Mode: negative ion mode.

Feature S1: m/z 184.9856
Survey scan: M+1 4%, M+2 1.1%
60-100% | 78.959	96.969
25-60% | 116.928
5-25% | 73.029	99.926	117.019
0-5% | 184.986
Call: Likely formula C3H7O7P ([M-H]-, ion C3H6O7P-). Estimated probability 0.99. RT 2.3 min. Collision energy 35.
Candidates for C3H7O7P [M-H]-, with the chance of each: 2-phosphoglyceric acid, O=C(O)C(CO)OP(=O)(O)O: 0.34; 3-phosphoglyceric acid, O=C(O)C(O)COP(=O)(O)O: 0.30; phosphono 2,3-dihydroxypropanoate, O=C(OP(=O)(O)O)C(O)CO: 0.04; none of these: 0.32
Peaks: 73.029 C3H5O2-; 78.959 O3P-; 96.969 H2O4P-; 184.986 C3H6O7P- precursor

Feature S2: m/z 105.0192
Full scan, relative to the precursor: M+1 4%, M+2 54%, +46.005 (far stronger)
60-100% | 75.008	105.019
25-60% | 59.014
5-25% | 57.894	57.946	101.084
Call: The ion is C3H5O4-. Estimated probability 0.92. RT 2.4 min. Collision energy 35.
Peaks: 59.014 C2H3O2-; 75.008 C2H3O3-; 105.019 C3H5O4- precursor

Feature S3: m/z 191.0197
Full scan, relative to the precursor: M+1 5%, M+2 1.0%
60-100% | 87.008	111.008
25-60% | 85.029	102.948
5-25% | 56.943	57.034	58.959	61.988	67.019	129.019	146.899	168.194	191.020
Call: Citric acid, C6H8O7, [M-H]-, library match (level 2). SMILES O=C(O)CC(O)(CC(=O)O)C(=O)O. Class: Organic acids and derivatives / Carboxylic acids and derivatives. RT 2.1 min. Collision energy 35.
Peaks: 57.034 C3H5O-; 67.019 C4H3O-; 85.029 C4H5O2-; 87.008 C3H3O3-; 111.008 C5H3O3-; 129.019 C5H5O4-; 191.020 C6H7O7- precursor

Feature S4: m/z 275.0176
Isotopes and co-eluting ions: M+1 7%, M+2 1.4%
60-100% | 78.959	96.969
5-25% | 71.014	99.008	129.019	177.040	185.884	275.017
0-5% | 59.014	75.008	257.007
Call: 6-phosphogluconic acid, C6H13O10P, [M-H]-, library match (level 2). SMILES OC(COP(=O)(O)O)C(O)C(O)C(O)C(=O)O. Belongs to Organic oxygen compounds > Organooxygen compounds. RT 2.0 min. Collision energy 35.
Peaks: 59.014 C2H3O2- acetate or sugar cross-ring ion; 71.014 C3H3O2-; 75.008 C2H3O3-; 78.959 O3P- metaphosphate; 96.969 H2O4P- dihydrogen phosphate; 99.008 C4H3O3-; 129.019 C5H5O4-; 177.040 C6H9O6-; 275.017 C6H12O10P- precursor

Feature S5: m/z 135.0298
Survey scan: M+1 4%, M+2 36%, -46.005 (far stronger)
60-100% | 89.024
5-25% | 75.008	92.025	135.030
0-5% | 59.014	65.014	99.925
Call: The ion is C4H7O5-. May be an in-source fragment. Estimated probability 1.00. RT 2.3 min. Collision energy 35.
Peaks: 75.008 C2H3O3-; 89.024 C3H5O3-; 135.030 C4H7O5- precursor

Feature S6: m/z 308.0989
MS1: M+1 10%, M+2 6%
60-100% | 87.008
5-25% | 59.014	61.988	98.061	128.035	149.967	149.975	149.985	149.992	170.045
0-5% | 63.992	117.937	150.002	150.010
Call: The ion is C11H18NO9-. Class: Organooxygen compounds. Estimated probability 1.00. RT 2.3 min. Collision energy 35.
Peaks: 59.014 C2H3O2-; 87.008 C3H3O3-; 98.061 C5H8NO-; 128.035 C5H6NO3-; 149.967 C2NO7-; 170.045 C7H8NO4-

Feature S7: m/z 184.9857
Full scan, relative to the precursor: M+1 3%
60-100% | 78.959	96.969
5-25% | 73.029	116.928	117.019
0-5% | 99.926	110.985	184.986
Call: Likely formula C3H7O7P ([M-H]-, ion C3H6O7P-). Estimated probability 0.98. RT 2.1 min. Collision energy 35.
Candidates for C3H7O7P [M-H]-, with the chance of each: 2-phosphoglyceric acid, O=C(O)C(CO)OP(=O)(O)O: 0.34; 3-phosphoglyceric acid, O=C(O)C(O)COP(=O)(O)O: 0.30; phosphono 2,3-dihydroxypropanoate, O=C(OP(=O)(O)O)C(O)CO: 0.04; none of these: 0.32
Peaks: 73.029 C3H5O2-; 78.959 O3P-; 96.969 H2O4P-; 184.986 C3H6O7P- precursor

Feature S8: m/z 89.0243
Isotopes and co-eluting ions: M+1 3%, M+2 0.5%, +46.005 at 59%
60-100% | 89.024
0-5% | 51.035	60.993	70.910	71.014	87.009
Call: The ion is C3H5O3-. Estimated probability 0.96. RT 2.0 min. Collision energy 35.
Peaks: 60.993 CHO3-; 71.014 C3H3O2-; 89.024 C3H5O3- precursor

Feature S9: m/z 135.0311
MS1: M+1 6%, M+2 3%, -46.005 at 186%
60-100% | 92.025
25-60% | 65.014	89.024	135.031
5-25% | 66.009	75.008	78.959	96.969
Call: The ion is C5H3N4O-. Estimated probability 0.99. RT 2.0 min. Collision energy 35.
Peaks: 65.014 C3HN2-; 92.025 C4H2N3-; 135.031 C5H3N4O- precursor

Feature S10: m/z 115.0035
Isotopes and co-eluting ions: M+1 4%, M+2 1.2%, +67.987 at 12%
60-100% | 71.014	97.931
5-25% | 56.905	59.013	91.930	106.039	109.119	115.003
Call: The ion is C4H3O4-. May be an in-source fragment. Estimated probability 0.93. RT 2.3 min. Collision energy 35.
Peaks: 59.013 C2H3O2-; 71.014 C3H3O2-; 115.003 C4H3O4- precursor

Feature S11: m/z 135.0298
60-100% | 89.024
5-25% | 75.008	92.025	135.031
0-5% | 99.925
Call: The ion is C4H7O5-. May be an in-source fragment. Estimated probability 1.00. RT 2.2 min. Collision energy 35.
Peaks: 75.008 C2H3O3-; 89.024 C3H5O3-; 135.031 C4H7O5- precursor

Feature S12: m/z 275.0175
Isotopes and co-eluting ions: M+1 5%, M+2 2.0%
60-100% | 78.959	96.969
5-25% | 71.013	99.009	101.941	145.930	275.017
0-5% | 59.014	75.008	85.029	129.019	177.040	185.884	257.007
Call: Level 2: 6-phosphogluconic acid | C6H13O10P | [M-H]- | O=C(O)C(O)C(O)C(O)C(O)COP(=O)(O)O. Class: Organic oxygen compounds / Organooxygen compounds. RT 2.2 min. Collision energy 35.
Peaks: 59.014 C2H3O2- acetate or sugar cross-ring ion; 71.013 C3H3O2-; 75.008 C2H3O3-; 78.959 O3P- metaphosphate; 85.029 C4H5O2-; 96.969 H2O4P- dihydrogen phosphate; 99.009 C4H3O3-; 129.019 C5H5O4-; 177.040 C6H9O6-; 275.017 C6H12O10P- precursor

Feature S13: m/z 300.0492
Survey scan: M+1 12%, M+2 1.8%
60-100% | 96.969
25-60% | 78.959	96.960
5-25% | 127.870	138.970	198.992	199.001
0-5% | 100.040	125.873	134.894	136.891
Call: Likely formula C8H16NO9P ([M-H]-, ion C8H15NO9P-). Class: Organooxygen compounds. Estimated probability 0.99. RT 1.9 min. Collision energy 35.
Peaks: 78.959 O3P-; 96.969 H2O4P-; 100.040 C4H6NO2-; 199.001 C4H8O7P-

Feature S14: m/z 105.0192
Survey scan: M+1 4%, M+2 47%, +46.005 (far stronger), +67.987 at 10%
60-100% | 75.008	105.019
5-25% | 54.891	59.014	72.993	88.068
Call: The ion is C3H5O4-. Estimated probability 1.00. RT 2.3 min. Collision energy 35.
Peaks: 59.014 C2H3O2-; 72.993 C2HO3-; 75.008 C2H3O3-; 105.019 C3H5O4- precursor

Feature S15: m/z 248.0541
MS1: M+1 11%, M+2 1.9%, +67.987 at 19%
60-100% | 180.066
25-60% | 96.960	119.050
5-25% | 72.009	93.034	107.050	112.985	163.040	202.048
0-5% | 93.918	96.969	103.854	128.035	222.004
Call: The ion is C10H11NNaO5-. Class: Carboxylic acids and derivatives. This ion alone may not settle the call. Estimated probability 0.97. RT 2.3 min. Collision energy 35.
Peaks: 72.009 C2H2NO2-; 93.034 C6H5O-; 107.050 C7H7O-; 112.985 C2H2NaO4-; 119.050 C8H7O-; 128.035 C5H6NO3-; 163.040 C9H7O3-; 180.066 C9H10NO3-; 202.048 C9H9NNaO3-

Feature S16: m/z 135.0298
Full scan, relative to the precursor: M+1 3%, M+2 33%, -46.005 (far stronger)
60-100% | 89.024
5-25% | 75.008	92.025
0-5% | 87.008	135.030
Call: The ion is C4H7O5-. May be an in-source fragment. Estimated probability 1.00. RT 2.4 min. Collision energy 35.
Peaks: 75.008 C2H3O3-; 89.024 C3H5O3-; 135.030 C4H7O5- precursor

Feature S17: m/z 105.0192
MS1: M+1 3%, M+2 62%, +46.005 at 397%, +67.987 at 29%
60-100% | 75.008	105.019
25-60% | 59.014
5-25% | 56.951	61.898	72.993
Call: The ion is C3H5O4-. Estimated probability 1.00. RT 1.9 min. Collision energy 35.
Peaks: 59.014 C2H3O2-; 72.993 C2HO3-; 75.008 C2H3O3-; 105.019 C3H5O4- precursor

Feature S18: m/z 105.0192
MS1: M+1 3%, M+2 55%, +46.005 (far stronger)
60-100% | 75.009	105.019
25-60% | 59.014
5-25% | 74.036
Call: The ion is C3H5O4-. Estimated probability 0.92. RT 2.2 min. Collision energy 35.
Peaks: 59.014 C2H3O2-; 75.009 C2H3O3-; 105.019 C3H5O4- precursor

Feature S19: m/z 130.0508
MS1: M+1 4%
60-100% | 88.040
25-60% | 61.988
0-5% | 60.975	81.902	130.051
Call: The ion is C5H8NO3-. Class: Carboxylic acids and derivatives. Estimated probability 0.92. RT 2.4 min. Collision energy 35.
Peaks: 88.040 C3H6NO2-; 130.051 C5H8NO3- precursor

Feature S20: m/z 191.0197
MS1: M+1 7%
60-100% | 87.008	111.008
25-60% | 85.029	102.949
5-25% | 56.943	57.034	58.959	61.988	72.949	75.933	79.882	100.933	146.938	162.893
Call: The ion is C6H7O7-. Class: Carboxylic acids and derivatives. Estimated probability 1.00. RT 2.2 min. Collision energy 35.
Peaks: 57.034 C3H5O-; 85.029 C4H5O2-; 87.008 C3H3O3-; 111.008 C5H3O3-

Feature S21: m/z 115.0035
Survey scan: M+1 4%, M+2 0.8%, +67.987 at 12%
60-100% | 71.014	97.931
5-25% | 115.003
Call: The ion is C4H3O4-. May be an in-source fragment. Estimated probability 1.00. RT 2.4 min. Collision energy 35.
Peaks: 71.014 C3H3O2-; 115.003 C4H3O4- precursor

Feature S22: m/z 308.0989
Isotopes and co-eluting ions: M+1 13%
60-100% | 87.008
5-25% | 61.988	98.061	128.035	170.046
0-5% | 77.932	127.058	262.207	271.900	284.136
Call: The ion is C11H18NO9-. Class: Organooxygen compounds. Estimated probability 1.00. RT 2.2 min. Collision energy 35.
Peaks: 87.008 C3H3O3-; 98.061 C5H8NO-; 128.035 C5H6NO3-; 170.046 C7H8NO4-

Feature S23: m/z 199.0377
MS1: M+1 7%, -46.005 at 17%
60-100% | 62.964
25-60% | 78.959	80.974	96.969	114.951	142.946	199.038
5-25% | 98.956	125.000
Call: The ion is C5H12O6P-. Estimated probability 0.94. RT 2.3 min. Collision energy 35.
Peaks: 78.959 O3P-; 80.974 H2O3P-; 96.969 H2O4P-; 125.000 C2H6O4P-; 199.038 C5H12O6P- precursor

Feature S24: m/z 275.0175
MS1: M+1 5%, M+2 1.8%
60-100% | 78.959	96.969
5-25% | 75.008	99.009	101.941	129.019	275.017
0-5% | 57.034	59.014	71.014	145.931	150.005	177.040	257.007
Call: 6-phosphogluconic acid, C6H13O10P, [M-H]-, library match (level 2). SMILES O=C(O)C(O)C(O)C(O)C(O)COP(=O)(O)O. Belongs to Organic oxygen compounds > Organooxygen compounds. RT 2.3 min. Collision energy 35.
Peaks: 57.034 C3H5O-; 59.014 C2H3O2- acetate or sugar cross-ring ion; 71.014 C3H3O2-; 75.008 C2H3O3-; 78.959 O3P- metaphosphate; 96.969 H2O4P- dihydrogen phosphate; 99.009 C4H3O3-; 129.019 C5H5O4-; 177.040 C6H9O6-; 275.017 C6H12O10P- precursor

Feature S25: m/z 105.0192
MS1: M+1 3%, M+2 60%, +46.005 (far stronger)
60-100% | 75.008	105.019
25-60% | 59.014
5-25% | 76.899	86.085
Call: The ion is C3H5O4-. Estimated probability 0.99. RT 2.1 min. Collision energy 35.
Peaks: 59.014 C2H3O2-; 75.008 C2H3O3-; 105.019 C3H5O4- precursor

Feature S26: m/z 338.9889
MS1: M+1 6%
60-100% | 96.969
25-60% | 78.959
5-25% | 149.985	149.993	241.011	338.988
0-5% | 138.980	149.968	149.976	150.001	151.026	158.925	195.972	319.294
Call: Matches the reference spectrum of Fosfructose. Formula C6H14O12P2, ion [M-H]-, structure O=P(O)(O)OCC1OC(O)(COP(=O)(O)O)C(O)C1O. Could also be Fructose 1,6-biphosphate (O=C(C(O)COP(=O)(O)O)C(O)C(O)COP(=O)(O)O). Compound class: Organic oxygen compounds > Organooxygen compounds. RT 2.1 min. Collision energy 35.
Peaks: 78.959 O3P-; 96.969 H2O4P-; 138.980 C2H4O5P-; 241.011 C6H10O8P-; 338.988 C6H13O12P2- precursor

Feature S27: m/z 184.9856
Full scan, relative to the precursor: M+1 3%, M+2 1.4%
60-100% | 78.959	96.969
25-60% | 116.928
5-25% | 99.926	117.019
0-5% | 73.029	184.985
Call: Likely formula C3H7O7P ([M-H]-, ion C3H6O7P-). Estimated probability 0.99. RT 2.4 min. Collision energy 35.
Candidates for C3H7O7P [M-H]-, with the chance of each: 2-phosphoglyceric acid, O=C(O)C(CO)OP(=O)(O)O: 0.34; 3-phosphoglyceric acid, O=C(O)C(O)COP(=O)(O)O: 0.30; phosphono 2,3-dihydroxypropanoate, O=C(OP(=O)(O)O)C(O)CO: 0.04; none of these: 0.32
Peaks: 73.029 C3H5O2-; 78.959 O3P-; 96.969 H2O4P-; 184.985 C3H6O7P- precursor

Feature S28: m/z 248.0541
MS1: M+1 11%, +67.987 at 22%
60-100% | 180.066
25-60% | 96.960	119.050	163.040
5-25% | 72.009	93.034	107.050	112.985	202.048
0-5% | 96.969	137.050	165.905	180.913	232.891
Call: The ion is C10H11NNaO5-. Class: Carboxylic acids and derivatives. This ion alone may not settle the call. Estimated probability 0.97. RT 2.3 min. Collision energy 35.
Peaks: 72.009 C2H2NO2-; 93.034 C6H5O-; 107.050 C7H7O-; 112.985 C2H2NaO4-; 119.050 C8H7O-; 163.040 C9H7O3-; 180.066 C9H10NO3-; 202.048 C9H9NNaO3-

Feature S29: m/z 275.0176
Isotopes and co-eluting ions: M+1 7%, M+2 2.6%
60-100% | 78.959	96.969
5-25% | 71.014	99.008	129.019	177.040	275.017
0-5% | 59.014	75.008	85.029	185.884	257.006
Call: Putatively 6-phosphogluconic acid (C6H13O10P, [M-H]-): O=C(O)C(O)C(O)C(O)C(O)COP(=O)(O)O. Belongs to Organic oxygen compounds / Organooxygen compounds. RT 1.9 min. Collision energy 35.
Peaks: 59.014 C2H3O2- acetate or sugar cross-ring ion; 71.014 C3H3O2-; 75.008 C2H3O3-; 78.959 O3P- metaphosphate; 85.029 C4H5O2-; 96.969 H2O4P- dihydrogen phosphate; 99.008 C4H3O3-; 129.019 C5H5O4-; 177.040 C6H9O6-; 275.017 C6H12O10P- precursor

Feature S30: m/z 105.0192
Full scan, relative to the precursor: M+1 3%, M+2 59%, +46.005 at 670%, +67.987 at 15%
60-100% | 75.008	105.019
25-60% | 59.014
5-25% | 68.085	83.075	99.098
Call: The ion is C3H5O4-. Estimated probability 0.92. RT 2.0 min. Collision energy 35.
Peaks: 59.014 C2H3O2-; 75.008 C2H3O3-; 105.019 C3H5O4- precursor

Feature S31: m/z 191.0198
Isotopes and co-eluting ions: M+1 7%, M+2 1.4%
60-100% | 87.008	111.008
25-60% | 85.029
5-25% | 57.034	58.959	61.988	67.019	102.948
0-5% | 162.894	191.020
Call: Level 2: Citric acid | C6H8O7 | [M-H]- | O=C(O)CC(O)(CC(=O)O)C(=O)O Isomers are not excluded. (Organic acids and derivatives > Carboxylic acids and derivatives). RT 2.0 min. Collision energy 35.
Peaks: 57.034 C3H5O-; 67.019 C4H3O-; 85.029 C4H5O2-; 87.008 C3H3O3-; 111.008 C5H3O3-; 191.020 C6H7O7- precursor

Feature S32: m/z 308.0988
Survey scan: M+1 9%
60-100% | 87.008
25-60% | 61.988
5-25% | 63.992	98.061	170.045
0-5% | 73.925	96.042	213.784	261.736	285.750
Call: The ion is C11H18NO9-. Class: Organooxygen compounds. Estimated probability 1.00. RT 2.3 min. Collision energy 35.
Peaks: 87.008 C3H3O3-; 98.061 C5H8NO-; 170.045 C7H8NO4-

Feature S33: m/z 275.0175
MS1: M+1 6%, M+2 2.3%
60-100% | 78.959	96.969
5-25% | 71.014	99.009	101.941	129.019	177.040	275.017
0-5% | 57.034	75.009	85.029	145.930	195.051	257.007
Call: [M-H]-, C6H13O10P, O=C(O)C(O)C(O)C(O)C(O)COP(=O)(O)O, 6-phosphogluconic acid [level 2]. Compound class: Organooxygen compounds. RT 2.3 min. Collision energy 35.
Peaks: 57.034 C3H5O-; 71.014 C3H3O2-; 75.009 C2H3O3-; 78.959 O3P- metaphosphate; 85.029 C4H5O2-; 96.969 H2O4P- dihydrogen phosphate; 99.009 C4H3O3-; 129.019 C5H5O4-; 177.040 C6H9O6-; 195.051 C6H11O7-; 275.017 C6H12O10P- precursor

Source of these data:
Organism or sample type: Homo sapiens
Mass spectrometer: Thermo Fusion Tribrid Orbitrap
Material: colon biopsy
Treatment: after FMT-AID
Clinical group: ulcerative colitis
Sample metadata: factor: Post-FMT; chromatography: Reversed phase; ACQUITY UPLC CSH C18 (100 x 1 mm, 1.7 um); sample source: Biopsy
Project: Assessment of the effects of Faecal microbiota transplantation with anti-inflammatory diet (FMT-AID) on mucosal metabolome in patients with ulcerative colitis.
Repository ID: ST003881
